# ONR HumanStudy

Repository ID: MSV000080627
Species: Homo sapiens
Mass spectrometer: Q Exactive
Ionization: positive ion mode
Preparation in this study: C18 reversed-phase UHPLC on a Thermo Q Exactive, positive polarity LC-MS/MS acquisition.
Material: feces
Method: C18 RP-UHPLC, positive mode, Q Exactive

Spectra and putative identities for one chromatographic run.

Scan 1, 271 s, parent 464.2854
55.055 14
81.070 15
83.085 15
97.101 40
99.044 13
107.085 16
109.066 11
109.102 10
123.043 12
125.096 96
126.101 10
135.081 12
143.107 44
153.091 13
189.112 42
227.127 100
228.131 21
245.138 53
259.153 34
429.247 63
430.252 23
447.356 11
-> Ion C22H42NO9+, likely [M+NH4]+ of C22H38O9; structure open.
Structure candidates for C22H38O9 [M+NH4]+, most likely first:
0.05 COC(=O)CCCCCCCC(=O)OCC(O)COC(=O)CCCCCCCC(=O)O (in silico)
0.04 COC(=O)CCCCCCCC(=O)OC(CO)COC(=O)CCCCCCCC(=O)O (in silico)
0.04 COC(=O)CCCCCCCC(=O)OCC(CO)OC(=O)CCCCCCCC(=O)O (in silico)
0.87 not listed
Fragment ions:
429.247 = C22H37O8+ (loss of H2O + NH3)
259.153 = C13H23O5+
245.138 = C12H21O5+
227.127 = C12H19O4+
189.112 = C9H17O4+
143.107 = C8H15O2+
123.043 = C7H7O2+
109.102 = C8H13+
109.066 = C7H9O+
107.085 = C8H11+
99.044 = C5H7O2+
97.101 = C7H13+
83.085 = C6H11+
81.070 = C6H9+
55.055 = C4H7+

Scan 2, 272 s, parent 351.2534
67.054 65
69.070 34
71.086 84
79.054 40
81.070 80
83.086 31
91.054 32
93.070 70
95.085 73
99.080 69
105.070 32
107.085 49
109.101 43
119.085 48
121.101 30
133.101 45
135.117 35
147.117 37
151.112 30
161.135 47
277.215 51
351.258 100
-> Tentative: 10-Gingerol (C21H34O4, [M+H]+), CCCCCCCCCC(O)CC(=O)CCc1ccc(O)c(OC)c1, or a close isomer. Chain isomers are possible.
Fragment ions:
147.117 = C11H15+
135.117 = C10H15+
133.101 = C10H13+
119.085 = C9H11+
109.101 = C8H13+
107.085 = C8H11+
105.070 = C8H9+
95.085 = C7H11+
93.070 = C7H9+
91.054 = C7H7+
83.086 = C6H11+
81.070 = C6H9+
79.054 = C6H7+
71.086 = C5H11+
69.070 = C5H9+
67.054 = C5H7+

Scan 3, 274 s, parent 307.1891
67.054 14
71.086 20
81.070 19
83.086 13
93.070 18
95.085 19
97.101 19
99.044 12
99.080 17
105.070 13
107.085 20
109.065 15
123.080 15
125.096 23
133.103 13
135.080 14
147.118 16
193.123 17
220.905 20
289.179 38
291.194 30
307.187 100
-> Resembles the [M+H-H2O]+ spectrum of FA 18:3;O2 (m/z 293.2111); the precursor differs by +O -H2. That gives C18H27O4+. The link is tentative.
Fragment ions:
307.187 = precursor
289.179 = C18H25O3+ (loss of H2O)
109.065 = C7H9O+
107.085 = C8H11+
105.070 = C8H9+
99.044 = C5H7O2+
97.101 = C7H13+
95.085 = C7H11+
93.070 = C7H9+
83.086 = C6H11+
81.070 = C6H9+
67.054 = C5H7+

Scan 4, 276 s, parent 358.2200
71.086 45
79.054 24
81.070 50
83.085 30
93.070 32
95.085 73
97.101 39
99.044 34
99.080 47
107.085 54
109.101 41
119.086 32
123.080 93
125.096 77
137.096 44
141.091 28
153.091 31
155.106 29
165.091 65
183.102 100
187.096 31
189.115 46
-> Composition C18H32NO6+; not identified further.
Fragment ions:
187.096 = C9H15O4+
183.102 = C10H15O3+
165.091 = C10H13O2+
155.106 = C9H15O2+
141.091 = C8H13O2+
137.096 = C9H13O+
119.086 = C9H11+
109.101 = C8H13+
107.085 = C8H11+
99.080 = C6H11O+
99.044 = C5H7O2+
97.101 = C7H13+
95.085 = C7H11+
93.070 = C7H9+
83.085 = C6H11+
81.070 = C6H9+
79.054 = C6H7+
71.086 = C5H11+

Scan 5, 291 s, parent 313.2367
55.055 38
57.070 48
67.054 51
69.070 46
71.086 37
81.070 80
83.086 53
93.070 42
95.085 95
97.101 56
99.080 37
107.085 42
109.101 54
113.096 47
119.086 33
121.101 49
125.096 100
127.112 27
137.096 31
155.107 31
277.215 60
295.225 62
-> Level 3: related to FA 18:2;O, with +O (+15.9949 Da). Formula C18H32O4, [M+H]+. Most simply an extra oxygen (hydroxylated or oxidized form), position undetermined. Treat the relationship as a lead only.
Fragment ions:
295.225 = C18H31O3+ (loss of H2O)
277.215 = C18H29O2+ (loss of 2 H2O)
155.107 = C9H15O2+
137.096 = C9H13O+
127.112 = C8H15O+
119.086 = C9H11+
113.096 = C7H13O+
109.101 = C8H13+
107.085 = C8H11+
99.080 = C6H11O+
97.101 = C7H13+
95.085 = C7H11+
93.070 = C7H9+
83.086 = C6H11+
81.070 = C6H9+
71.086 = C5H11+
69.070 = C5H9+
67.054 = C5H7+
57.070 = C4H9+
55.055 = C4H7+
